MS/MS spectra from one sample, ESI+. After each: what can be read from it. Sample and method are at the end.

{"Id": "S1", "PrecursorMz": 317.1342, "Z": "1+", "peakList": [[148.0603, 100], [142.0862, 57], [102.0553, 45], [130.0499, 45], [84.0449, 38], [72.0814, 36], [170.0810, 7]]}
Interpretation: Likely formula C13H20N2O7 ([M+H]+, ion C13H21N2O7+). Likely class: Carboxylic acids and derivatives. Confidence 1.00. Collision energy 30.
Peak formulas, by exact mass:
72.0814 C4H10N+
84.0449 C4H6NO+
102.0553 C4H8NO2+
130.0499 C5H8NO3+
142.0862 C7H12NO2+
148.0603 C5H10NO4+
170.0810 C8H12NO3+
Ranked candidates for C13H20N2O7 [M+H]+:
CC(=O)C(=O)NC(C(=O)NC(CCC(=O)O)C(=O)O)C(C)C (in silico) (12%)
something else (88%)

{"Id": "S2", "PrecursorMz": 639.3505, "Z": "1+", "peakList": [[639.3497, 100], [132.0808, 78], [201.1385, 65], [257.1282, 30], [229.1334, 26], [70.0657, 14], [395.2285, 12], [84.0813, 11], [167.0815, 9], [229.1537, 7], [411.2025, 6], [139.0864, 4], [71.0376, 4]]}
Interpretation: Likely formula C33H46N6O7 ([M+H]+, ion C33H47N6O7+). Confidence 0.97. Collision energy 30.
Peak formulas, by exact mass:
70.0657 C4H8N+
84.0813 C5H10N+
132.0808 C9H10N+
139.0864 C7H11N2O+
167.0815 C8H11N2O2+
201.1385 C13H17N2+
229.1334 C14H17N2O+
257.1282 C15H17N2O2+
395.2285 C19H31N4O5+
411.2025 C22H27N4O4+
639.3497 C33H47N6O7+ (precursor)

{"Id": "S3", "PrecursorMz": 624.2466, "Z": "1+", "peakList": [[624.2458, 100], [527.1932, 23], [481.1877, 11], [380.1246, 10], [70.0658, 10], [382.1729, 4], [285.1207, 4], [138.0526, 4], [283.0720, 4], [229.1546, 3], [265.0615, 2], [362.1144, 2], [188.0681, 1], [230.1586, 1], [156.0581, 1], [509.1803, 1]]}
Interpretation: Likely formula C29H39N5O7S ([M+Na]+, ion C29H39N5NaO7S+). Confidence 0.95. Collision energy 30.
Peak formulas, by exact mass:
70.0658 C4H8N+
138.0526 C5H9NNaO2+
188.0681 C9H11NNaO2+
229.1546 C11H21N2O3+
230.1586 C7H21N5NaO2+
285.1207 C14H18N2NaO3+
481.1877 C23H30N4NaO4S+
527.1932 C24H32N4NaO6S+ loss of C5H7NO
624.2458 C29H39N5NaO7S+ (precursor)
Ranked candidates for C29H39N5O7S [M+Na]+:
CSCCC(NC(=O)C1CCC(=O)N1)C(=O)N1CCCC1C(=O)NC(Cc1ccccc1)C(=O)N1CCCC1C(=O)O (in silico) (16%)
something else (84%)

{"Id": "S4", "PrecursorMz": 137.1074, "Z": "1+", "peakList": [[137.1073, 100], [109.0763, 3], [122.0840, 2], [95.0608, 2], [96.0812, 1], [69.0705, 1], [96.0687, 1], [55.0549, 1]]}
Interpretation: The ion is C8H13N2+. Confidence 1.00. Collision energy 30.
Peak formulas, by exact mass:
55.0549 C4H7+ loss of C4H6N2
69.0705 C5H9+ loss of C3H4N2
95.0608 C5H7N2+ loss of C3H6
96.0812 C6H10N+ loss of C2H3N
109.0763 C6H9N2+ loss of C2H4
122.0840 C7H10N2+•
137.1073 C8H13N2+ (precursor)

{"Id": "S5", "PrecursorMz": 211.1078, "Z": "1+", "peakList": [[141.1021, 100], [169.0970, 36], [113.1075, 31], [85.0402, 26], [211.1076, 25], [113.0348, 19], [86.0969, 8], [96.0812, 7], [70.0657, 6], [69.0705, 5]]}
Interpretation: The ion is C10H15N2O3+. Likely class: Carboxylic acids and derivatives. Confidence 0.99. Collision energy 30.
Peak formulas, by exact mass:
69.0705 C5H9+
70.0657 C4H8N+
85.0402 C3H5N2O+
86.0969 C5H12N+
96.0812 C6H10N+
113.0348 C4H5N2O2+ loss of C6H10O
113.1075 C6H13N2+ loss of C4H2O3
141.1021 C7H13N2O+ loss of C3H2O2
169.0970 C8H13N2O2+ loss of C2H2O
211.1076 C10H15N2O3+ (precursor)

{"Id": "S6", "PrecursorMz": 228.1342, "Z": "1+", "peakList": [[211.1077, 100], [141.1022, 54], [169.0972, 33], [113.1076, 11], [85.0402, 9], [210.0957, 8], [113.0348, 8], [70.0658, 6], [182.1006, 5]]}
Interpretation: Likely formula C10H17N3O3 ([M+H]+, ion C10H18N3O3+). Likely class: Carboxylic acids and derivatives. Confidence 0.90. Collision energy 30.
Peak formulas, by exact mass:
70.0658 C4H8N+
85.0402 C3H5N2O+
113.0348 C4H5N2O2+
113.1076 C6H13N2+
141.1022 C7H13N2O+ loss of C3H5NO2
169.0972 C8H13N2O2+ loss of C2H5NO
211.1077 C10H15N2O3+ loss of NH3
Ranked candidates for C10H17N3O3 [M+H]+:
Cordycedipeptide A, CCC(C)C1NC(=O)C(CC(N)=O)NC1=O (39%)
CC(C)CC1NC(=O)C(CC(N)=O)NC1=O (20%)
something else (41%)

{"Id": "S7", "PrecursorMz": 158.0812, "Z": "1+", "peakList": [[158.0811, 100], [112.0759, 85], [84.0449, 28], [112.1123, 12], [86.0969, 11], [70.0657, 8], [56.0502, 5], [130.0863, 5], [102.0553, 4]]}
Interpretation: The ion is C7H12NO3+. Likely class: Carboxylic acids and derivatives. Confidence 1.00. Collision energy 30.
Peak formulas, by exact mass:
56.0502 C3H6N+
70.0657 C4H8N+ loss of C3H4O3
84.0449 C4H6NO+ loss of C3H6O2
86.0969 C5H12N+ loss of C2O3
102.0553 C4H8NO2+ loss of C3H4O
112.0759 C6H10NO+ loss of CH2O2
130.0863 C6H12NO2+ loss of CO
158.0811 C7H12NO3+ (precursor)
Ranked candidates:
2-(ethylamino)pentanedioic acid, CCNC(CCC(=O)O)C(=O)O as [M+H-H2O]+ (10%)
1-ethyl-5-oxopyrrolidine-2-carboxylic acid, CCN1C(=O)CCC1C(=O)O as [M+H]+ (6%)
something else (84%)

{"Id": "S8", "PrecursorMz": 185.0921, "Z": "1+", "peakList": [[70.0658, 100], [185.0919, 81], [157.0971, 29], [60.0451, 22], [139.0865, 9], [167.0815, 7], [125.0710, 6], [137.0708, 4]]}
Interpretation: The ion is C8H13N2O3+. Likely class: Carboxylic acids and derivatives. Confidence 1.00. Collision energy 30.
Peak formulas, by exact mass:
60.0451 C2H6NO+
70.0658 C4H8N+
125.0710 C6H9N2O+ loss of C2H4O2
137.0708 C7H9N2O+ loss of CH4O2
139.0865 C7H11N2O+ loss of CH2O2
157.0971 C7H13N2O2+ loss of CO
167.0815 C8H11N2O2+ loss of H2O
185.0919 C8H13N2O3+ (precursor)
Ranked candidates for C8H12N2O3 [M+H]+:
O=C1NC(CO)C(=O)N2CCCC12 (47%)
something else (53%)

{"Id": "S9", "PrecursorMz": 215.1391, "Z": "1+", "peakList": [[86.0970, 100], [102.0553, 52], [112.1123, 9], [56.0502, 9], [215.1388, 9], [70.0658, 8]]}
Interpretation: The ion is C10H19N2O3+. Likely class: Carboxylic acids and derivatives. Confidence 1.00. Collision energy 30.
Peak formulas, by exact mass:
56.0502 C3H6N+
70.0658 C4H8N+
86.0970 C5H12N+
102.0553 C4H8NO2+
112.1123 C7H14N+
215.1388 C10H19N2O3+ (precursor)

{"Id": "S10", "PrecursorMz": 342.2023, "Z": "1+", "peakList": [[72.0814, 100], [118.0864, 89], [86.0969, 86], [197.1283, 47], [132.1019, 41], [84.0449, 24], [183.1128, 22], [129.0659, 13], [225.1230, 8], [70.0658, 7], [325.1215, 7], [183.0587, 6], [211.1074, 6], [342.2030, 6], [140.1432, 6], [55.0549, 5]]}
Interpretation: The ion is C16H28N3O5+. Confidence 1.00. Collision energy 30.
Peak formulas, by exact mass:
55.0549 C4H7+
70.0658 C4H8N+
72.0814 C4H10N+
84.0449 C4H6NO+
86.0969 C5H12N+
118.0864 C5H12NO2+
129.0659 C5H9N2O2+
132.1019 C6H14NO2+
140.1432 C9H18N+
183.1128 C9H15N2O2+
197.1283 C10H17N2O2+
211.1074 C10H15N2O3+
225.1230 C11H17N2O3+
342.2030 C16H28N3O5+ (precursor)
Ranked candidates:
Glu-Ile-Val, CCC(C)C(NC(=O)C(N)CCC(=O)O)C(=O)NC(C(=O)O)C(C)C as [M+H-H2O]+ (11%)
CCC(C)C(NC(=O)C1CCC(=O)N1)C(=O)NC(C(=O)O)C(C)C as [M+H]+ (in silico) (9%)
something else (80%)

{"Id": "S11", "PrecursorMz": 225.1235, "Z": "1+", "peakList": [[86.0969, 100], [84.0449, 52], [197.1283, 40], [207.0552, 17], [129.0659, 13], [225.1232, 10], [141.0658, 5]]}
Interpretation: The ion is C11H17N2O3+. Likely class: Carboxylic acids and derivatives. Confidence 1.00. Collision energy 30.
Peak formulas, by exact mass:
84.0449 C4H6NO+
86.0969 C5H12N+
129.0659 C5H9N2O2+ loss of C6H8O
141.0658 C6H9N2O2+ loss of C5H8O
197.1283 C10H17N2O2+ loss of CO
225.1232 C11H17N2O3+ (precursor)
Ranked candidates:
Pyroglutamylleucine, CC(C)CC(NC(=O)C1CCC(=O)N1)C(=O)O as [M+H-H2O]+ (14%)
CC(C)CC1NC(=O)C(CCC(=O)O)NC1=O as [M+H-H2O]+ (13%)
CC(C)CC1NC(=O)C2CC(=O)CN2C1=O as [M+H]+ (in silico) (3%)
something else (70%)

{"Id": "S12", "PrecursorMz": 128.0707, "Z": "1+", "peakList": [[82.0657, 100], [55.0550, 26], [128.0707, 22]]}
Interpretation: The ion is C6H10NO2+. Confidence 1.00. Collision energy 30.
Peak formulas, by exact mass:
55.0550 C4H7+ loss of C2H3NO2
82.0657 C5H8N+ loss of CH2O2
128.0707 C6H10NO2+ (precursor)
Ranked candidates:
O=C(O)C1=NCCCC1 as [M+H]+ (31%)
Isoguvacine, O=C(O)C1=CCNCC1 as [M+H]+ (7%)
O=C(O)C1CCC(O)CN1 as [M+H-H2O]+ (4%)
4-Methylene-proline, C=C1CNC(C(=O)O)C1 as [M+H]+ (4%)
something else (54%)

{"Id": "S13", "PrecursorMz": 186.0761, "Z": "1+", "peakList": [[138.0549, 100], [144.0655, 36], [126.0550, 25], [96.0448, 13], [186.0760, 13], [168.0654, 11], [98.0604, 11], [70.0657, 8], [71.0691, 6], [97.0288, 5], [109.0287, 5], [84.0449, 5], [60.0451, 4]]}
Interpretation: The ion is C8H12NO4+. Likely class: Organooxygen compounds. Confidence 1.00. Collision energy 30.
Peak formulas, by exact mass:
60.0451 C2H6NO+
70.0657 C4H8N+
84.0449 C4H6NO+
96.0448 C5H6NO+ loss of C3H6O3
97.0288 C5H5O2+ loss of C3H7NO2
98.0604 C5H8NO+ loss of C3H4O3
109.0287 C6H5O2+ loss of C2H7NO2
126.0550 C6H8NO2+ loss of C2H4O2
138.0549 C7H8NO2+ loss of CH4O2
144.0655 C6H10NO3+ loss of C2H2O
168.0654 C8H10NO3+ loss of H2O
186.0760 C8H12NO4+ (precursor)

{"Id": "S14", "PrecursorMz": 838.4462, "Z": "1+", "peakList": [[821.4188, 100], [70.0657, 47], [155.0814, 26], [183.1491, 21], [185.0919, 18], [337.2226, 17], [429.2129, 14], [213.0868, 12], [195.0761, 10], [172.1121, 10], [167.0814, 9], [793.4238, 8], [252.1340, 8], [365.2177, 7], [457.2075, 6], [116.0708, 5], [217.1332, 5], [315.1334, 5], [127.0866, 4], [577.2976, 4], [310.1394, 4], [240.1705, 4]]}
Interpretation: Likely formula C41H56N8O10 ([M+NH4]+, ion C41H60N9O10+). Confidence 0.96. Collision energy 30.
Peak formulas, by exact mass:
70.0657 C4H8N+
116.0708 C5H10NO2+
127.0866 C6H11N2O+
155.0814 C7H11N2O2+
167.0814 C8H11N2O2+
172.1121 C12H14N+
183.1491 C10H19N2O+
185.0919 C8H13N2O3+
195.0761 C9H11N2O3+
213.0868 C9H13N2O4+
217.1332 C13H17N2O+
240.1705 C12H22N3O2+
252.1340 C12H18N3O3+
310.1394 C14H20N3O5+
315.1334 C17H19N2O4+
337.2226 C16H33O7+
577.2976 C27H41N6O8+
793.4238 C40H57N8O9+ loss of CH3NO
821.4188 C41H57N8O10+ loss of NH3

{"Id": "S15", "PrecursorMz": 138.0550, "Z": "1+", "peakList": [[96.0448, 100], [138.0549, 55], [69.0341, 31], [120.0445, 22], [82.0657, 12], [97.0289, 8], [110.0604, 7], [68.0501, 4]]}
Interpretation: The ion is C7H8NO2+. Possibly formed in the source. Confidence 1.00. Collision energy 30.
Peak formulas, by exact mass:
68.0501 C4H6N+ loss of C3H2O2
69.0341 C4H5O+ loss of C3H3NO
82.0657 C5H8N+ loss of C2O2
96.0448 C5H6NO+ loss of C2H2O
97.0289 C5H5O2+ loss of C2H3N
110.0604 C6H8NO+ loss of CO
120.0445 C7H6NO+ loss of H2O
138.0549 C7H8NO2+ (precursor)

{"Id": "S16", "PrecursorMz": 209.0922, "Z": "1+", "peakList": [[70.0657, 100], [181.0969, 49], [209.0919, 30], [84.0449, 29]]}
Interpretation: The ion is C10H13N2O3+. Likely class: Carboxylic acids and derivatives. Confidence 1.00. Collision energy 30.
Peak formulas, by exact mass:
70.0657 C4H8N+
84.0449 C4H6NO+
181.0969 C9H13N2O2+ loss of CO
209.0919 C10H13N2O3+ (precursor)
Ranked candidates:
1,7-diazatricyclo[7.3.0.03,7]dodecane-2,6,8-trione, O=C1C2CCC(=O)N2C(=O)C2CCCN12 as [M+H]+ (21%)
Cyclo(Pro-Glu), O=C(O)CCC1NC(=O)C2CCCN2C1=O as [M+H-H2O]+ (10%)
PyroGlu-Pro, O=C1CCC(C(=O)N2CCCC2C(=O)O)N1 as [M+H-H2O]+ (6%)
something else (63%)

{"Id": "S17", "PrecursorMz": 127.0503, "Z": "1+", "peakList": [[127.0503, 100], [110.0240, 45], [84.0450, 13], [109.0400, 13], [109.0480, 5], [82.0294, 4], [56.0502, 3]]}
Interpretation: Thymine, C5H6N2O2, [M+H]+, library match (level 2). SMILES Cc1cnc(O)nc1O A positional isomer or stereoisomer could give the same spectrum. Collision energy 30.
Peak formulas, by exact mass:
56.0502 C3H6N+ loss of C2HNO2
82.0294 C4H4NO+ loss of CH3NO
84.0450 C4H6NO+ loss of HNCO
109.0400 C5H5N2O+ loss of H2O
110.0240 C5H4NO2+ loss of NH3
127.0503 C5H7N2O2+ (precursor)

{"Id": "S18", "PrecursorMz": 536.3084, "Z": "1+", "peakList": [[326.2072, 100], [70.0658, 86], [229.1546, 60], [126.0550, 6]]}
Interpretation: Likely formula C26H41N5O7 ([M+H]+, ion C26H42N5O7+). Likely class: Polypeptides. Confidence 1.00. Collision energy 30.
Peak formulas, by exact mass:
70.0658 C4H8N+
126.0550 C6H8NO2+
229.1546 C11H21N2O3+
326.2072 C16H28N3O4+
Ranked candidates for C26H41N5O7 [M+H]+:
CC(C)CC(NC(=O)C1CCCN1C(=O)C1CCCN1C(=O)C(NC(=O)C1CCC(=O)N1)C(C)C)C(=O)O (in silico) (8%)
CCC(C)C(NC(=O)C1CCCN1C(=O)C1CCCN1C(=O)C(NC(=O)C1CCC(=O)N1)C(C)C)C(=O)O (in silico) (5%)
something else (87%)

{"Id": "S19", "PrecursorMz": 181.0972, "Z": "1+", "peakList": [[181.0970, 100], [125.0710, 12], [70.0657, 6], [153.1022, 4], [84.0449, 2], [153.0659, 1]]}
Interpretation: The ion is C9H13N2O2+. Confidence 1.00. Collision energy 30.
Peak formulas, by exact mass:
70.0657 C4H8N+
84.0449 C4H6NO+ loss of C5H7NO
125.0710 C6H9N2O+ loss of C3H4O
153.0659 C7H9N2O2+ loss of C2H4
153.1022 C8H13N2O+ loss of CO
181.0970 C9H13N2O2+ (precursor)

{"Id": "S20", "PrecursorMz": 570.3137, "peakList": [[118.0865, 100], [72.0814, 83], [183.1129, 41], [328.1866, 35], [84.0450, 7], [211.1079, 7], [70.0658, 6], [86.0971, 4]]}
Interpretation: No annotation. Collision energy 30.

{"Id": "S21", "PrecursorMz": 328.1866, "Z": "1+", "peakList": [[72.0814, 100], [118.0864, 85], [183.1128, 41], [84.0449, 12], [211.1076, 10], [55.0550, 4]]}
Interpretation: Likely formula C15H25N3O5 ([M+H]+, ion C15H26N3O5+). Confidence 0.92. Collision energy 30.
Peak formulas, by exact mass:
55.0550 C4H7+
72.0814 C4H10N+
84.0449 C4H6NO+
118.0864 C5H12NO2+
183.1128 C9H15N2O2+
211.1076 C10H15N2O3+
Ranked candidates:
CC(C)C(NC(=O)C(NC(=O)C1CCC(=O)N1)C(C)C)C(=O)O as [M+H]+ (in silico) (19%)
Glu-Val-Val, CC(C)C(NC(=O)C(NC(=O)C(N)CCC(=O)O)C(C)C)C(=O)O as [M+H-H2O]+ (11%)
something else (70%)

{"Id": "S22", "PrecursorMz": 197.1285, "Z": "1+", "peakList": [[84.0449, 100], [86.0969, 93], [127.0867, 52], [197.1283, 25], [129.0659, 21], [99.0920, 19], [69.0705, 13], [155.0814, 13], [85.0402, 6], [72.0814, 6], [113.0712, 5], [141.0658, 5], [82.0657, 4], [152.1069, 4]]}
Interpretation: The ion is C10H17N2O2+. Confidence 0.93. Collision energy 30.
Peak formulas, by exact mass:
69.0705 C5H9+
72.0814 C4H10N+
82.0657 C5H8N+
84.0449 C4H6NO+
85.0402 C3H5N2O+
86.0969 C5H12N+
99.0920 C5H11N2+ loss of C5H6O2
113.0712 C5H9N2O+ loss of C5H8O
127.0867 C6H11N2O+ loss of C4H6O
129.0659 C5H9N2O2+ loss of C5H8
141.0658 C6H9N2O2+ loss of C4H8
152.1069 C9H14NO+ loss of CH3NO
155.0814 C7H11N2O2+ loss of C3H6
197.1283 C10H17N2O2+ (precursor)
Ranked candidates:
N-(2-hydroxy-3-methylbutyl)-5-oxopyrrolidine-2-carboxamide, CC(C)C(O)CNC(=O)C1CCC(=O)N1 as [M+H-H2O]+ (6%)
Fasoracetam, O=C1CCC(C(=O)N2CCCCC2)N1 as [M+H]+ (6%)
N-(3-hydroxypentyl)-5-oxopyrrolidine-2-carboxamide, CCC(O)CCNC(=O)C1CCC(=O)N1 as [M+H-H2O]+ (3%)
something else (85%)
